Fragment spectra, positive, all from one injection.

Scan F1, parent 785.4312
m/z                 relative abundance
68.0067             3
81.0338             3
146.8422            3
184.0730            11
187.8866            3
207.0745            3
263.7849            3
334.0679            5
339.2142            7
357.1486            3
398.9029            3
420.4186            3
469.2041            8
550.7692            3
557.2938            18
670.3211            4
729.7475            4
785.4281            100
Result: No confident match or formula. Retention time: 7.4 min.

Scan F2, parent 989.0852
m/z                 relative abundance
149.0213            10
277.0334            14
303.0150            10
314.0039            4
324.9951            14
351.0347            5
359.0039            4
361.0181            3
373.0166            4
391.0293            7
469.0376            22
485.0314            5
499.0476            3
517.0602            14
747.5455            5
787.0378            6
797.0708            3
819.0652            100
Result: Composition C42H30NaO27+; not identified further. Likely class: Tannins. This ion alone may not settle the call. Estimated probability 0.96. Retention time: 4.3 min.
Fragment ions: 787.0378: C34H20NaO21+; 469.0376: C20H14NaO12+; 373.0166: C15H10NaO10+; 351.0347: C15H11O10+; 149.0213: C6H6NaO3+

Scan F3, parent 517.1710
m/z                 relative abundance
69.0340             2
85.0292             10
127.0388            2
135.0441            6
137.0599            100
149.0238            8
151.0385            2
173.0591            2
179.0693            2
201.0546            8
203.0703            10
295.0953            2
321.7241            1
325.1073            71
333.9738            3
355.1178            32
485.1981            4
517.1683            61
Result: Composition C26H29O11+; not identified further. Estimated probability 0.96. Retention time: 5.0 min.
Fragment ions: 517.1683: C26H29O11+ (precursor); 355.1178: C20H19O6+; 325.1073: C19H17O5+; 203.0703: C12H11O3+; 201.0546: C12H9O3+; 149.0238: C8H5O3+; 137.0599: C8H9O2+; 135.0441: C8H7O2+; 85.0292: C4H5O2+

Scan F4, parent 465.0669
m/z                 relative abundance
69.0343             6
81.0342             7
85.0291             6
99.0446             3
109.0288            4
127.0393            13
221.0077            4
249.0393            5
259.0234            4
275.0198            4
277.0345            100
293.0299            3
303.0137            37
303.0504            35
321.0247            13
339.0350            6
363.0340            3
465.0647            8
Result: Composition C20H17O13+; not identified further. Likely class: Tannins. Estimated probability 0.99. Retention time: 3.8 min.
Fragment ions: 465.0647: C20H17O13+ (precursor); 339.0350: C14H11O10+; 321.0247: C14H9O9+; 303.0504: C15H11O7+; 277.0345: C13H9O7+; 249.0393: C12H9O6+; 127.0393: C6H7O3+; 85.0291: C4H5O2+; 81.0342: C5H5O+; 69.0343: C4H5O+

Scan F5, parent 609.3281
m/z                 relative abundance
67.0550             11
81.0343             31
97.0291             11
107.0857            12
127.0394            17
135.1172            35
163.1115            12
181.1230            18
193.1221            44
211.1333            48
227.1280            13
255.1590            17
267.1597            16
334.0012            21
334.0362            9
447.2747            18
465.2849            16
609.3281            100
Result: Composition C32H49O11+; not identified further. Estimated probability 0.98. Retention time: 6.0 min.
Fragment ions: 609.3281: C32H49O11+ (precursor); 465.2849: C26H41O7+; 447.2747: C26H39O6+; 267.1597: C15H23O4+; 255.1590: C14H23O4+; 227.1280: C12H19O4+; 211.1333: C12H19O3+; 193.1221: C12H17O2+; 181.1230: C11H17O2+; 163.1115: C11H15O+; 135.1172: C10H15+; 127.0394: C6H7O3+; 107.0857: C8H11+; 97.0291: C5H5O2+; 81.0343: C5H5O+; 67.0550: C5H7+

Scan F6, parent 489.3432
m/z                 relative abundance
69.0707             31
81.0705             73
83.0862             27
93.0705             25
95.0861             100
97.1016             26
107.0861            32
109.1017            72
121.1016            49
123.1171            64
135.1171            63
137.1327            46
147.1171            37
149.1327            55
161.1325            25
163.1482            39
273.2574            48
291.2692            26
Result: Level 3: related to the [M+H]+ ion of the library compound, C=C1C(OC2OC(CO)C(O)C(O)C2O)CC2C(C)(C)C(O)CCC2(C)C1CCC(C)=CCO, with +H4 (+4.0313 Da). 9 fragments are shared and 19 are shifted. Formula C26H48O8, [M+H]+. The link is tentative. Retention time: 5.6 min.
Fragment ions: 163.1482: C12H19+; 161.1325: C12H17+; 149.1327: C11H17+; 147.1171: C11H15+; 137.1327: C10H17+; 135.1171: C10H15+; 123.1171: C9H15+; 121.1016: C9H13+; 109.1017: C8H13+; 107.0861: C8H11+; 97.1016: C7H13+; 95.0861: C7H11+; 93.0705: C7H9+; 83.0862: C6H11+; 81.0705: C6H9+; 69.0707: C5H9+

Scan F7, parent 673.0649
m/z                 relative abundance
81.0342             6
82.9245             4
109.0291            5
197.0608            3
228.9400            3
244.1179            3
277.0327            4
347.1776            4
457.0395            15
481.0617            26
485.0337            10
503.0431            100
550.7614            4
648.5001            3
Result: Likely formula C27H22O19 ([M+Na]+, ion C27H22NaO19+). Estimated probability 0.94. Retention time: 3.8 min.
Chance of each structure for C27H22O19 [M+Na]+: furosin, O=C1OC2C(CO)OC(OC(=O)c3cc(O)c(O)c(O)c3)C(OC(=O)c3cc(O)c(O)c4c3C3C1=CC(=O)C(O)(O)C3(O)O4)C2O (18%); O=C1OC2C(CO)OC(OC(=O)c3cc(O)c(O)c(O)c3)C(OC(=O)c3cc(O)c(O)c4c3C3C1=CC(=O)C(O)(O4)C3(O)O)C2O (3%); not listed (79%)
Fragment ions: 503.0431: C20H16NaO14+; 277.0327: C11H10NaO7+; 109.0291: C6H5O2+; 81.0342: C5H5O+

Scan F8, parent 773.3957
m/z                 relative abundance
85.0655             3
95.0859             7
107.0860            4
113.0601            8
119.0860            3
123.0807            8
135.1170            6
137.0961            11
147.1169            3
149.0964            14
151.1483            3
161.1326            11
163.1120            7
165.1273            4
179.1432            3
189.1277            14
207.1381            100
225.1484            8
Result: Composition C38H61O16+; not identified further. Estimated probability 0.99. Retention time: 3.9 min.
Fragment ions: 225.1484: C13H21O3+; 207.1381: C13H19O2+; 189.1277: C13H17O+; 165.1273: C11H17O+; 163.1120: C11H15O+; 161.1326: C12H17+; 149.0964: C10H13O+; 137.0961: C9H13O+; 135.1170: C10H15+; 123.0807: C8H11O+; 113.0601: C6H9O2+; 107.0860: C8H11+; 95.0859: C7H11+

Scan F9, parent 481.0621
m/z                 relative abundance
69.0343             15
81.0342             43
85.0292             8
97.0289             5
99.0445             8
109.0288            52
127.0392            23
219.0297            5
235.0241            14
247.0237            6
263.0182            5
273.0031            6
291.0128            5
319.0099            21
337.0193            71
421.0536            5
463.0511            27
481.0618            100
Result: Composition C20H17O14+; not identified further. Likely class: Tannins. Estimated probability 0.96. Retention time: 4.5 min.
Fragment ions: 481.0618: C20H17O14+ (precursor); 463.0511: C20H15O13+ (H2O lost); 337.0193: C14H9O10+; 291.0128: C13H7O8+; 263.0182: C12H7O7+; 247.0237: C12H7O6+; 235.0241: C11H7O6+; 219.0297: C11H7O5+; 127.0392: C6H7O3+; 109.0288: C6H5O2+; 99.0445: C5H7O2+; 97.0289: C5H5O2+; 85.0292: C4H5O2+; 81.0342: C5H5O+; 69.0343: C4H5O+

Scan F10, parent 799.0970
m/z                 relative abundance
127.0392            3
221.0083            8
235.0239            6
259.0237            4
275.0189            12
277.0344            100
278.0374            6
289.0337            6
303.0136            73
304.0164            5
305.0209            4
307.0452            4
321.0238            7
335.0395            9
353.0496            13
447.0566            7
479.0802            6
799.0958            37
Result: Likely formula C35H26O22 ([M+H]+, ion C35H27O22+). Likely class: Tannins. Estimated probability 0.79. Retention time: 3.9 min.
Fragment ions: 799.0958: C35H27O22+ (precursor); 479.0802: C21H19O13+; 447.0566: C20H15O12+; 353.0496: C15H13O10+; 335.0395: C15H11O9+; 321.0238: C14H9O9+; 289.0337: C14H9O7+; 277.0344: C13H9O7+; 275.0189: C13H7O7+; 235.0239: C11H7O6+

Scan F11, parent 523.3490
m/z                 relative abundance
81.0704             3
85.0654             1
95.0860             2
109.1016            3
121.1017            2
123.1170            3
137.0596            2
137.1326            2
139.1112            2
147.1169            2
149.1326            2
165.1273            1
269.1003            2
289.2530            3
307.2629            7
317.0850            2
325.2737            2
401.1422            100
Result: Unknown. Retention time: 5.0 min.

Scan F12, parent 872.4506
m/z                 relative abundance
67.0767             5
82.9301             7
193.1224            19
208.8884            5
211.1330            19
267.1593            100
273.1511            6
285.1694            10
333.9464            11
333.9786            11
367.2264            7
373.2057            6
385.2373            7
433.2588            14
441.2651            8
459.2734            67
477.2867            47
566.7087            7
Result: No annotation. Retention time: 5.1 min.

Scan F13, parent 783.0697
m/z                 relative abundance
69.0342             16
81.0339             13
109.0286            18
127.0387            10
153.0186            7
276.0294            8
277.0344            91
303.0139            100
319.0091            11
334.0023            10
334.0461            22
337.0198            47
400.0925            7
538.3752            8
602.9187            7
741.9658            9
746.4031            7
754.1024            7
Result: Composition C34H23O22+; not identified further. Estimated probability 0.99. Retention time: 6.1 min.
Fragment ions: 337.0198: C14H9O10+; 334.0461: C19H10O6+•; 277.0344: C13H9O7+; 153.0186: C7H5O4+; 127.0387: C6H7O3+; 109.0286: C6H5O2+; 81.0339: C5H5O+; 69.0342: C4H5O+

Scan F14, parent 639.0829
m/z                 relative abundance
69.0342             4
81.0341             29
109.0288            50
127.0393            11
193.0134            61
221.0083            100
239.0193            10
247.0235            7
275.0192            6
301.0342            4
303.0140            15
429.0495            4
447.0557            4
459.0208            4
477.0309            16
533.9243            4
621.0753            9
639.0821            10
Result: Precursor ion composition C26H23O19+; no structure assigned. Retention time: 4.0 min.
Fragment ions: 639.0821: C26H23O19+ (precursor); 621.0753: C26H21O18+ (H2O lost); 477.0309: C20H13O14+; 459.0208: C20H11O13+; 447.0557: C20H15O12+; 301.0342: C15H9O7+; 275.0192: C13H7O7+; 247.0235: C12H7O6+; 239.0193: C10H7O7+; 193.0134: C9H5O5+; 127.0393: C6H7O3+; 109.0288: C6H5O2+; 81.0341: C5H5O+; 69.0342: C4H5O+

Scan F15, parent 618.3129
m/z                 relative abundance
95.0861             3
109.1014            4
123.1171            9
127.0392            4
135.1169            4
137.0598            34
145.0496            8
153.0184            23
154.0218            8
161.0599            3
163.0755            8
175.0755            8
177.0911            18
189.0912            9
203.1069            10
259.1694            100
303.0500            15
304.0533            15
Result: Likely formula C29H44O13 ([M+NH4]+, ion C29H48NO13+). Estimated probability 0.97. Retention time: 4.5 min.
Fragment ions: 303.0500: C15H11O7+; 259.1694: C17H23O2+; 203.1069: C13H15O2+; 189.0912: C12H13O2+; 177.0911: C11H13O2+; 175.0755: C11H11O2+; 163.0755: C10H11O2+; 153.0184: C7H5O4+; 145.0496: C6H9O4+; 137.0598: C8H9O2+; 123.1171: C9H15+

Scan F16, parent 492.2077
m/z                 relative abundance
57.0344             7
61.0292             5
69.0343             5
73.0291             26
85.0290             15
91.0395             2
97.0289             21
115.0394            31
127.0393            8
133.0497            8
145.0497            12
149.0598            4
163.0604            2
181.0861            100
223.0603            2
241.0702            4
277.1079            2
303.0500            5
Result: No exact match. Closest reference: Gaultherin, COC(=O)c1ccccc1OC1OC(COC2OCC(O)C(O)C2O)C(O)C(O)C1O ([M+NH4]+ 464.1763), shifted by +28.0313 (+C2H4). 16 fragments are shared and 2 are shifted. That gives C21H30O12 ([M+NH4]+). The formula is firmer than the structure. Retention time: 4.5 min.
Fragment ions: 241.0702: C11H13O6+; 223.0603: C11H11O5+; 181.0861: C10H13O3+; 163.0604: C6H11O5+; 149.0598: C9H9O2+; 145.0497: C6H9O4+; 133.0497: C5H9O4+; 127.0393: C6H7O3+; 115.0394: C5H7O3+; 97.0289: C5H5O2+; 91.0395: C3H7O3+; 85.0290: C4H5O2+; 73.0291: C3H5O2+; 69.0343: C4H5O+; 61.0292: C2H5O2+; 57.0344: C3H5O+

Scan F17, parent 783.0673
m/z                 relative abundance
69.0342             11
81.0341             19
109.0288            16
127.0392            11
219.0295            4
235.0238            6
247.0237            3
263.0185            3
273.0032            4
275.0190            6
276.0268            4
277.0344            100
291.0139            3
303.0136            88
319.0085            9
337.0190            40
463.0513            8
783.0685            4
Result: Composition C34H23O22+; not identified further. Estimated probability 0.99. Retention time: 3.9 min.
Fragment ions: 783.0685: C34H23O22+ (precursor); 463.0513: C20H15O13+; 337.0190: C14H9O10+; 277.0344: C13H9O7+; 275.0190: C13H7O7+; 235.0238: C11H7O6+; 127.0392: C6H7O3+; 109.0288: C6H5O2+; 81.0341: C5H5O+; 69.0342: C4H5O+

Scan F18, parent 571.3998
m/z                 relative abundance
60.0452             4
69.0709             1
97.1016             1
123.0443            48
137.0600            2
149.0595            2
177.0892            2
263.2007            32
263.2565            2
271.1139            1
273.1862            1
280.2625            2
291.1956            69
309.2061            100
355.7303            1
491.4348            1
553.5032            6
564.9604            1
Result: Likely formula C35H54O6 ([M+H]+, ion C35H55O6+). Likely class: Benzene and substituted derivatives. Estimated probability 0.99. Retention time: 7.6 min.
Chance of each structure for C35H54O6 [M+H]+: CCCCCCCCCCCc1cc(O)cc(O)c1C(=O)OC(CCC)CCCCCCCc1cc(O)cc(O)c1 (43%); not listed (57%)
Fragment ions: 309.2061: C18H29O4+; 291.1956: C18H27O3+; 263.2007: C17H27O2+; 123.0443: C7H7O2+

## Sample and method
Organism or sample type: Geranium maculatum
MS platform: Orbitrap Fusion
Material: leaf
Setting: botanical garden, adult live plants
Title: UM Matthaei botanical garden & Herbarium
Keywords: Plant peptides
